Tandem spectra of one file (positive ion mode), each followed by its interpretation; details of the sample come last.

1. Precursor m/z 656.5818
strong (>30%): 656.5815 [C39H78NO6+ (precursor)] 439.3787 [C27H51O4+]
medium (5-30%): 411.3474 [C25H47O4+] 467.4149 [C29H55O4+] 383.3148 [C23H43O4+] 495.4364
weak (<5%): 183.1741 [C12H23O+] 639.4270
-> Level 3: TG 36:0 | C39H74O6 | [M+NH4]+. Elutes at 8.6 min.

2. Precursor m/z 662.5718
strong (>30%): 341.3060 [C21H41O3+] 662.5725 [C41H76NO5+ (precursor)] 645.5464 [C41H73O5+ loss of NH3] 361.2751 [C23H37O3+] 627.5356 [C41H71O4+ loss of H2O + NH3] 287.2382 [C20H31O+]
medium (5-30%): 269.2278 [C20H29+] 203.1802 [C15H23+]
weak (<5%): 189.1645 602.5917 259.2430 171.1175 267.2694 285.2803 185.1334 133.1023 175.1488 187.1486
-> diacylglycerol; DG 18:0_20:4; C41H72O5; [M+NH4]+. Elutes at 8.0 min.

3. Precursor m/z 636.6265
strong (>30%): 618.6193 [C41H80NO2+ loss of H2O] 264.2695 [C18H34N+] 636.6288 [C41H82NO3+ (precursor)] 337.2107
medium (5-30%): 250.2560 [C17H32N+] 600.6211 282.2775 [C18H36NO+] 337.1388
weak (<5%): 619.5948 600.5888 252.2668 601.5916 588.6115 268.2654
-> Cer 18:1;O2/23:0, C41H81NO3, [M+H]+; ceramide by its class-specific fragments. Elutes at 8.7 min.

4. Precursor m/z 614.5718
strong (>30%): 579.5341 [C37H71O4+ loss of H2O + NH3]
medium (5-30%): 313.2741 [C19H37O3+] 341.3057 [C21H41O3+] 614.5712 [C37H76NO5+ (precursor)] 563.5403
weak (<5%): 581.5483 597.5421 327.2903
-> Fragments are those of a diacylglycerol. Mass fits DG 16:0_18:0, C37H72O5, as [M+NH4]+. Elutes at 8.4 min.

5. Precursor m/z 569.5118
strong (>30%): 551.5036 [C35H67O4+ loss of H2O] 313.2739 [C19H37O3+]
weak (<5%): 552.5526 239.2422 312.2677 537.5532 534.4973
-> Tentative composition C35H69O5+. Elutes at 7.9 min.

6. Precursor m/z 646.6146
strong (>30%): 628.6024 [C42H78NO2+ loss of H2O] 646.6104 [C42H80NO3+ (precursor)] 262.2533 [C18H32N+]
medium (5-30%): 603.5362 610.5892 [C42H76NO+ loss of 2 H2O] 638.5738 341.3065 [C21H41O3+] 264.2692 [C18H34N+]
weak (<5%): 280.2637 [C18H34NO+] 337.2738 [C21H37O3+] 339.2907 413.2653 250.2529 598.5900
-> Composition C42H80NO3+; not identified further. Class: Sphingolipids. (p = 0.99). Elutes at 8.1 min.

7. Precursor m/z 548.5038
strong (>30%): 475.4152 [C31H55O3+ loss of C4H11N] 419.3530 [C27H47O3+] 548.5048 [C35H66NO3+ (precursor)] 149.0601 [C9H9O2+]
medium (5-30%): 167.0708 [C9H11O3+] 531.4769 [C35H63O3+ loss of NH3] 107.0500 [C7H7O+] 163.1118 [C11H15O+]
weak (<5%): 205.1236 219.1748
-> Composition C35H66NO3+; not identified further. Class: Fatty Acyls. (p = 1.00). Elutes at 8.1 min.

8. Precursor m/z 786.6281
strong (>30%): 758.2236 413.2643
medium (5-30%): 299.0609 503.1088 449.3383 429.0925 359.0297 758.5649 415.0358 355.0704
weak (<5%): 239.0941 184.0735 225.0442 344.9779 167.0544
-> Unknown. Elutes at 8.6 min.

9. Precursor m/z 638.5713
strong (>30%): 603.5342 [C39H71O4+ loss of H2O + NH3] 638.5716 [C39H76NO5+ (precursor)] 341.3051 [C21H41O3+] 337.2748 [C21H37O3+] 413.2662
medium (5-30%): 339.2897 [C21H39O3+] 449.3374 313.2705 365.3053 [C23H41O3+] 621.5446 [C39H73O5+ loss of NH3] 391.2861
weak (<5%): 263.2372 621.3147 149.0245 301.1424
-> [M+NH4]+ of DG 36:2, C39H72O5 (rule-based lipid annotation). Sum composition; the individual chains are not resolved. Elutes at 8.0 min.

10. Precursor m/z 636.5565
strong (>30%): 636.5571 [C39H74NO5+ (precursor)] 601.5181 [C39H69O4+ loss of H2O + NH3] 313.2740 [C19H37O3+] 363.2907 [C23H39O3+] 619.5293 [C39H71O5+ loss of NH3] 602.5462
medium (5-30%): 289.2522 [C20H33O+] 562.5538 [C37H72NO2+ loss of C2H2O3] 590.5627 623.6206 271.2434 [C20H31+] 565.5695
weak (<5%): 580.5547 337.2778 339.2893 [C21H39O3+] 264.2719 345.2793 590.4276 623.5210 544.5466 301.1426 302.1403
-> Composition C39H74NO5+; not identified further. Class: Glycerolipids. (p = 1.00). Elutes at 7.7 min.

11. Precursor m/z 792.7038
strong (>30%): 792.7089 [C49H94NO6+ (precursor)] 651.5355 521.4573 [C33H61O4+]
medium (5-30%): 549.4901 [C35H65O4+] 547.4698 [C35H63O4+] 734.5737 519.4410 [C33H59O4+]
weak (<5%): 493.4261 [C31H57O4+] 775.7730 551.5020 [C35H67O4+] 495.4426 535.4719 575.5032 757.7744 607.5607 184.0723
-> Lipid: TG 46:2 (C49H90O6, [M+NH4]+). Elutes at 9.9 min.

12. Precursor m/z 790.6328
strong (>30%): 790.6295 [C44H89NO8P+ (precursor)]
medium (5-30%): 184.0733 [C5H15NO4P+]
weak (<5%): 730.5764 [C41H81NO7P+ loss of C3H8O] 788.1066 185.0755 605.5496
-> Level 3: PC 36:0 | C44H88NO8P | [M+H]+. Only the total of carbons and double bonds is known. Elutes at 7.6 min.

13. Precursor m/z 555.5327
strong (>30%): 537.5231 [C35H69O3+ loss of H2O] 313.2754 [C19H37O3+] 555.5380 [C35H71O4+ (precursor)]
medium (5-30%): 285.2427 [C17H33O3+]
weak (<5%): 57.0720 59.0623 437.3632 239.2451 312.2770 538.5199 71.0876
-> Composition C35H71O4+; not identified further. Class: Glycerolipids. (p = 1.00). Elutes at 8.3 min.

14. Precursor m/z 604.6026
strong (>30%): 604.6038 [C40H78NO2+ (precursor)] 264.2701 [C18H34N+] 548.4269
medium (5-30%): 586.5934 [C40H76NO+ loss of H2O] 282.2806 [C18H36NO+]
weak (<5%): 252.2702 [C17H34N+] 292.3018 [C20H38N+] 574.5796 358.2506 340.3604 602.6841
-> Composition C40H78NO2+; not identified further. Class: Sphingolipids. (p = 0.95). Elutes at 8.4 min.

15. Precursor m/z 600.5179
strong (>30%): 149.0232 [C8H5O3+] 391.2842
medium (5-30%): 600.5242 [C35H70NO6+ (precursor)] 383.3172 [C23H43O4+] 151.0968 [C6H15O4+] 279.1571 167.0346 [C8H7O4+] 439.3749 532.5170 309.2845 355.2845 [C21H39O4+] 532.5358 327.2499
weak (<5%): 532.4417 583.4047 391.3197 515.4257 532.4723 217.1439 411.3488 133.0866 415.2652
-> Tentative composition C35H70NO6+. Elutes at 7.7 min.

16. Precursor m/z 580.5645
strong (>30%): 562.5545 [C37H72NO2+ loss of H2O] 264.2693 [C18H34N+] 565.5628
medium (5-30%): 301.1433 302.1456 282.2800 [C18H36NO+] 310.3137 [C20H40NO+] 544.5453 [C37H70NO+ loss of 2 H2O] 250.2543 [C17H32N+] 292.2994 [C20H38N+] 281.2956 299.3015 327.3383 474.4896
weak (<5%): 252.2684 [C17H34N+] 309.3246 562.4189 474.2685 565.4135 563.5466 565.3276
-> [M+H]+ of Cer 18:1;O2/19:0, C37H73NO3 (rule-based lipid annotation). Elutes at 7.7 min.

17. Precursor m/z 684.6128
strong (>30%): 684.6149 [C41H82NO6+ (precursor)] 626.6147 [C39H80NO4+ loss of C2H2O2] 467.4096 [C29H55O4+] 439.3789 [C27H51O4+]
medium (5-30%): 411.3484 [C25H47O4+] 661.5593 661.6406 495.4422 [C31H59O4+] 523.4686 269.2273 [C20H29+] 383.3151 [C23H43O4+] 346.3367 360.3526 661.4126
weak (<5%): 183.1740
-> Composition C41H82NO6+; not identified further. Class: Glycerolipids. (p = 1.00). Elutes at 9.1 min.

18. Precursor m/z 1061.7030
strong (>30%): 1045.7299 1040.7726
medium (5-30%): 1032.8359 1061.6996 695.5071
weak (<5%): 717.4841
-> Unknown. Elutes at 9.7 min.

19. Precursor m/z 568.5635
strong (>30%): 568.5676 [C36H74NO3+ (precursor)] 550.5499
medium (5-30%): 284.2952 [C18H38NO+] 266.2899
weak (<5%): 254.2769 532.5400 60.0478 266.2648 59.0639 371.2325
-> C36H73NO3, seen as [M+H]+: Cer 36:0;O2. Sum composition; the individual chains are not resolved. (ceramide). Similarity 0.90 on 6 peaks. Elutes at 7.6 min.

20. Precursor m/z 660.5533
strong (>30%): 660.5598 [C41H74NO5+ (precursor)] 339.2912 [C21H39O3+] 575.5064 [C37H67O4+ loss of C4H7NO] 643.5337 [C41H71O5+ loss of NH3] 313.2760 [C19H37O3+]
medium (5-30%): 337.2761 [C21H37O3+] 610.5433 [C37H72NO5+ loss of C4H2] 625.5217 [C41H69O4+ loss of H2O + NH3] 361.2762 [C23H37O3+] 287.2392 [C20H31O+] 413.2676 269.2285 [C20H29+] 203.1796 [C15H23+] 391.2885 [C24H39O4+]
weak (<5%): 387.2925 [C25H39O3+] 593.5196 265.2538 610.1848 189.1649 263.2401
-> Composition C41H74NO5+; not identified further. Class: Glycerolipids. (p = 1.00). Elutes at 7.6 min.

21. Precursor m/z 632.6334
strong (>30%): 632.6350 [C42H82NO2+ (precursor)] 264.2686 [C18H34N+]
medium (5-30%): 338.2209 338.3411 [C22H44NO+] 282.2780 [C18H36NO+]
weak (<5%): 614.6264 [C42H80NO+ loss of H2O] 252.2723 321.1959 132.1398 602.6340 614.5958 321.3216 338.1648 303.3036 602.6047
-> Composition C42H82NO2+; not identified further. Class: Sphingolipids. (p = 0.99). Elutes at 8.9 min.

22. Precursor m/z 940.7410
strong (>30%): 940.7376 [C61H98NO6+ (precursor)]
medium (5-30%): 149.0237 [C8H5O3+] 595.4722 [C39H63O4+]
weak (<5%): 695.5007 [C47H67O4+] 121.0288 [C7H5O2+] 923.7208 [C61H95O6+ loss of NH3] 311.2383 285.2438 293.2264
-> triacylglycerol; TG 58:12; C61H94O6; [M+NH4]+. Sum composition; the individual chains are not resolved. Elutes at 9.7 min.

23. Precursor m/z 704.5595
strong (>30%): 704.5584 [C39H79NO7P+ (precursor)] 313.2741 [C19H37O3+] 392.2931 [C20H43NO4P+]
medium (5-30%): 563.5402 [C37H71O3+] 650.6215 614.5496
weak (<5%): 436.2822 [C21H43NO6P+] 307.3000 [C21H39O+] 684.5543 686.5469 [C39H77NO6P+ loss of H2O] 675.5685 294.3166 339.2886 667.4689 574.5570
-> Ion C39H79NO7P+, likely [M+H]+ of C39H78NO7P; structure open. Class: Glycerophospholipids. (p = 0.99). Elutes at 7.5 min.

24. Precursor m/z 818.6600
strong (>30%): 818.6609 [C46H93NO8P+ (precursor)]
medium (5-30%): 184.0724 [C5H15NO4P+] 301.1448 [C18H21O4+] 640.6223 590.5922 [C39H76NO2+] 760.5744 593.5978 651.5206 622.6001 264.2711 [C18H34N+]
weak (<5%): 651.6330 [C42H83O4+] 651.6609 640.5632 651.5535 633.5790 [C41H77O4+] 651.4034 593.5314 [C34H74O5P+] 633.6185 [C42H81O3+] 593.3782 760.5954 429.3623 608.5632 [C38H74NO4+]
-> Level 3: PC 38:0 | C46H92NO8P | [M+H]+. Elutes at 8.2 min.

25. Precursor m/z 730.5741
strong (>30%): 730.5732 [C41H81NO7P+ (precursor)] 339.2898 [C21H39O3+]
medium (5-30%): 392.2930 589.5540 [C39H73O3+]
weak (<5%): 462.2978 [C23H45NO6P+] 429.3725 307.2991 [C21H39O+] 712.5636 367.3211 294.3167
-> Composition C41H81NO7P+; not identified further. Class: Glycerophospholipids. (p = 1.00). Elutes at 7.6 min.

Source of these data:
Source: Mus musculus
Method: QTOF positive mode
Sex: male
Material: retinal tissue
Genotype: ABCA1/ABCG1 double knockout, RPE specific (Tyrosinase Cre)
Time: 1 year old
Title: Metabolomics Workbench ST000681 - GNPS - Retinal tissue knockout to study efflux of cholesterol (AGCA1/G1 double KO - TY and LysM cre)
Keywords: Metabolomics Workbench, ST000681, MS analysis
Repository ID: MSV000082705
